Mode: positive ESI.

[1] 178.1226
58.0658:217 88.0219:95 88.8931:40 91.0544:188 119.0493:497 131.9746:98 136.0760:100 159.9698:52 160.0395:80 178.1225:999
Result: Composition C11H16NO+; not identified further. RT = 1.8 min.
Structure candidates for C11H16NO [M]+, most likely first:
- trimethyl(phenacyl)azanium, C[N+](C)(C)CC(=O)c1ccccc1: 0.52
- none of these: 0.48

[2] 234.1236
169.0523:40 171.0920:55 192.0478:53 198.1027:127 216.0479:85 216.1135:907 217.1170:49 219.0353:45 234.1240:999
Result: Ion formula probably C12H16N3O2+. RT = 2.3 min

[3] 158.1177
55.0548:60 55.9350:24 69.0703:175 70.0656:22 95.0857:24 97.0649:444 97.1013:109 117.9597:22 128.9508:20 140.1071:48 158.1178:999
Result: Composition C8H16NO2+; not identified further. RT = 2.0 min

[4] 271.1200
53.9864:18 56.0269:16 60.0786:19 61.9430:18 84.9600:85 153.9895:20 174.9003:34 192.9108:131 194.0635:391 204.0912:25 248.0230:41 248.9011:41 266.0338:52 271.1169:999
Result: No confident match or formula. RT = 2.4 min

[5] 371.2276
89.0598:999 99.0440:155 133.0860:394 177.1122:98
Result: Octaethylene glycol, OCCOCCOCCOCCOCCOCCOCCOCCO; C16H34O9, [M+H]+. No standard was run. RT = 2.5 min.
Structure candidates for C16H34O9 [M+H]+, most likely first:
- Octaethylene glycol, OCCOCCOCCOCCOCCOCCOCCOCCO: 0.90
- none of these: 0.10

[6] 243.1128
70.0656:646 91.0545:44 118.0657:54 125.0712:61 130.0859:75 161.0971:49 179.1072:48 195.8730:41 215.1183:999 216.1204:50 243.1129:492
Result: Composition C14H15N2O2+; not identified further. RT = 2.4 min

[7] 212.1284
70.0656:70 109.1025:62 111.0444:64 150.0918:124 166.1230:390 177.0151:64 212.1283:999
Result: Composition C11H18NO3+; not identified further. RT = 2.0 min

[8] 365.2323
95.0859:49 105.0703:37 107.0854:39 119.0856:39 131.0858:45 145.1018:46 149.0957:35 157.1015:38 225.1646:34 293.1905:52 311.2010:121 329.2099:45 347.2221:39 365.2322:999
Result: C21H33O5+; most likely C21H32O5 as [M+H]+. No structure assigned. RT = 2.4 min.
Structure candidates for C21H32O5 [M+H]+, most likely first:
- Tetrahydrocortisone, CC12CCC(O)CC1CCC1C2C(=O)CC2(C)C1CCC2(O)C(=O)CO: 0.18
- CC12CC(=O)C3C(CC(O)C4CC(O)CCC43C)C1CCC2C(=O)CO: 0.15
- 3a,11b,21-Trihydroxy-20-oxo-5b-pregnan-18-al, CC12CCC(O)CC1CCC1C2C(O)CC2(C=O)C(C(=O)CO)CCC12: 0.11
- Tetrahydroaldosterone, CC12CCC(O)CC1CCC1C2C2CC3(C(O)O2)C(C(=O)CO)CCC13: 0.05
- none of these: 0.51

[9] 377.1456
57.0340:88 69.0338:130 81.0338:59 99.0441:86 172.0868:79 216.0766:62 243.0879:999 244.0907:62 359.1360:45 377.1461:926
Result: Putatively Riboflavin (C17H20N4O6, [M+H]+): Cc1cc2nc3c(O)nc(=O)nc-3n(CC(O)C(O)C(O)CO)c2cc1C. RT = 2.5 min

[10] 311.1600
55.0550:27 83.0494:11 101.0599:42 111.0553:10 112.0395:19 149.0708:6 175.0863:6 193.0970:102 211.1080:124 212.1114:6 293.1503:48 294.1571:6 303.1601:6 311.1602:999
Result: Ion formula probably C15H23N2O5+. RT = 2.3 min.
Structure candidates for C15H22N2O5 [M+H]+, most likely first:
- 5-[[3-(4-carboxybutoxy)-2-pyridinyl]amino]pentanoic acid, O=C(O)CCCCNc1ncccc1OCCCCC(=O)O: 0.31
- O=C(O)CCCCN(CCCCC(=O)O)c1ncccc1O (in silico): 0.03
- none of these: 0.66

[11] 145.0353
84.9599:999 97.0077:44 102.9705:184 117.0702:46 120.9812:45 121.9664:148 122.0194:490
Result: Not annotated. RT = 1.9 min

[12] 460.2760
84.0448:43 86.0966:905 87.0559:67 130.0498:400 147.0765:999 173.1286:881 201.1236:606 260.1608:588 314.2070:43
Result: C20H38N5O7+; most likely C20H37N5O7 as [M+H]+. No structure assigned. RT = 2.4 min

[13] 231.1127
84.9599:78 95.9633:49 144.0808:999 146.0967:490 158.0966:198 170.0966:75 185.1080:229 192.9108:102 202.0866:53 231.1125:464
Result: C13H15N2O2+; most likely C13H14N2O2 as [M+H]+. No structure assigned. RT = 1.9 min

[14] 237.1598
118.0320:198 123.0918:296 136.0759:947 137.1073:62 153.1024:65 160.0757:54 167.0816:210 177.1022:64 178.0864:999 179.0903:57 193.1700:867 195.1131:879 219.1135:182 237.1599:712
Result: Composition C13H21N2O2+; not identified further. RT = 1.8 min

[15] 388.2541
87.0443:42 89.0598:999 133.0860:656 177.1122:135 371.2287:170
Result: Octaethylene glycol, OCCOCCOCCOCCOCCOCCOCCOCCO; C16H34O9, [M+NH4]+. No standard was run. RT = 2.5 min.
Structure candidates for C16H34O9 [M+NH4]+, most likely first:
- Octaethylene glycol, OCCOCCOCCOCCOCCOCCOCCOCCO: 0.91
- none of these: 0.09

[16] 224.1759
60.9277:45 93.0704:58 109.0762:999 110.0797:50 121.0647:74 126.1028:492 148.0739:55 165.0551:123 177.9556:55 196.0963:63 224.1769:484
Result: C12H22N3O+; most likely C12H21N3O as [M+H]+. No structure assigned. RT = 2.1 min

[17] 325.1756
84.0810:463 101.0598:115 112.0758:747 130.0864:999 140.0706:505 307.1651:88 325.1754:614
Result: Ion formula probably C16H25N2O5+. RT = 2.4 min

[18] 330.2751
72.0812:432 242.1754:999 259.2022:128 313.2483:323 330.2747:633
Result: C17H36N3O3+; most likely C17H35N3O3 as [M+H]+. No structure assigned. RT = 2.2 min.
Structure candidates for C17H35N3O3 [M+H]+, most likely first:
- NCCCCNCCCNC(=O)CCCCCCCCC(=O)O (in silico): 0.14
- NCCCNCCCCNC(=O)CCCCCCCCC(=O)O (in silico): 0.07
- none of these: 0.79

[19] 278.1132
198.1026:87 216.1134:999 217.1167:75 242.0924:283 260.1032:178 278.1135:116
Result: C13H16N3O4+; most likely C13H15N3O4 as [M+H]+. No structure assigned. RT = 2.3 min

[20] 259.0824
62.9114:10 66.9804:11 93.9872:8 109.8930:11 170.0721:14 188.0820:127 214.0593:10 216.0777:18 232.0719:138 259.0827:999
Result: C12H11N4O3+; most likely C12H10N4O3 as [M+H]+. No structure assigned. RT = 2.4 min.
Structure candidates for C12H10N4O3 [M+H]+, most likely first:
- 8-methoxy-7-methyl-1H-benzo[g]pteridine-2,4-dione, COc1cc2nc3[nH]c(=O)[nH]c(=O)c3nc2cc1C: 0.10
- 11-hydroxylumichrome, Cc1cc2nc3[nH]c(=O)[nH]c(=O)c3nc2cc1CO: 0.07
- none of these: 0.83

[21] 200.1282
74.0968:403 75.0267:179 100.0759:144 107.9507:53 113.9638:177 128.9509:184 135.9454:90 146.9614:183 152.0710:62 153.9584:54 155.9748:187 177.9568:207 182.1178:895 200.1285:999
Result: Composition C10H18NO3+; not identified further. RT = 1.8 min

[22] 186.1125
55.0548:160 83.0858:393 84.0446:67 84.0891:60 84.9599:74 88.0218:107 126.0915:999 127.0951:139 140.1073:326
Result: C9H16NO3+; most likely C9H15NO3 as [M+H]+. No structure assigned. RT = 1.8 min

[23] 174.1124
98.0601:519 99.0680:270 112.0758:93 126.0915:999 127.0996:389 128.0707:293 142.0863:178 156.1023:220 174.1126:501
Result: C8H16NO3+; most likely C8H15NO3 as [M+H]+. No structure assigned. RT = 2.5 min

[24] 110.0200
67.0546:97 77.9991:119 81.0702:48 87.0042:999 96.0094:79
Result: Unassigned. RT = 2.4 min

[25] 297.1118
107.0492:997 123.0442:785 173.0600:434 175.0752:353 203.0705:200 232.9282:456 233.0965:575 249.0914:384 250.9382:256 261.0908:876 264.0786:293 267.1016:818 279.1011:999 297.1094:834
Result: No annotation. RT = 2.3 min

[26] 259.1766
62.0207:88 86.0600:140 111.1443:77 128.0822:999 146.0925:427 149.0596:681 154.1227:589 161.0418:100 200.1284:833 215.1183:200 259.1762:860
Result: C11H23N4O3+; most likely C11H22N4O3 as [M+H]+. No structure assigned. RT = 1.7 min

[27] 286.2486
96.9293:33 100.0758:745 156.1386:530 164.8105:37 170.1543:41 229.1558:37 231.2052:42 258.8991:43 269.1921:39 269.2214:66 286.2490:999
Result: C15H32N3O2+; most likely C15H31N3O2 as [M+H]+. No structure assigned. RT = 2.4 min.
Structure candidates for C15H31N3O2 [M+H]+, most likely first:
- CCCCCC(=O)NCCCCNCCCNC(C)=O (in silico): 0.09
- CC(=O)NCCCCNCCCNC(=O)C(C)C(C)C (in silico): 0.04
- CCCCCC(=O)NCCCNCCCCNC(C)=O (in silico): 0.04
- CC(=O)NCCCNCCCCNC(=O)C(C)C(C)C (in silico): 0.03
- none of these: 0.80

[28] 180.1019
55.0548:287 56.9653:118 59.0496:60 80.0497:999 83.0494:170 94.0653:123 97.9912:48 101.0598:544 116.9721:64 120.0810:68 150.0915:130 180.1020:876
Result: Composition C10H14NO2+; not identified further. RT = 2.3 min.
Structure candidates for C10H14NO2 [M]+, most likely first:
- carboxybutylpyridinium, O=C(O)CCCC[n+]1ccccc1: 0.29
- none of these: 0.71

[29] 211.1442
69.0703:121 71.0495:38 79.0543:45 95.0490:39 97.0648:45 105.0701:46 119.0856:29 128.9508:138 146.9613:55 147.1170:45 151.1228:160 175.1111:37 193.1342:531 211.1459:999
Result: Unknown. RT = 2.3 min

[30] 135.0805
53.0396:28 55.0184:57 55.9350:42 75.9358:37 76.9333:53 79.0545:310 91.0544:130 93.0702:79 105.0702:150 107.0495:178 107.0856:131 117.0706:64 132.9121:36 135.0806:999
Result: Composition C9H11O+; not identified further. RT = 2.1 min

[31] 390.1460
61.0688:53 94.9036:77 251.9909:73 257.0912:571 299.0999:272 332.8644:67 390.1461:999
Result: No annotation. RT = 2.0 min

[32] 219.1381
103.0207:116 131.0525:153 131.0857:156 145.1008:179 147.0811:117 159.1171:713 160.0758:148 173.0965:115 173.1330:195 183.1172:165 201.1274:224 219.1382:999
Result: Composition C14H19O2+; not identified further. RT = 2.5 min

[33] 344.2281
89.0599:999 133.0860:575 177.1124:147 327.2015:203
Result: heptaethylene glycol, OCCOCCOCCOCCOCCOCCOCCO; C14H30O8, [M+NH4]+. No standard was run. RT = 2.2 min.
Structure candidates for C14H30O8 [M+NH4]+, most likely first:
- heptaethylene glycol, OCCOCCOCCOCCOCCOCCOCCO: 0.96
- none of these: 0.04

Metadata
Organism or sample type: Rattus norvegicus
MS platform: Q Exactive
Preparation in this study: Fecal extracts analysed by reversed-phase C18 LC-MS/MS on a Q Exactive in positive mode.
Treatment: control diet
Material: feces
Setting: normal light-dark cycle
Title: ONR Primary - Rat - fecal
Tags: ONR, Stool, metabolomics, sleep, GNPS
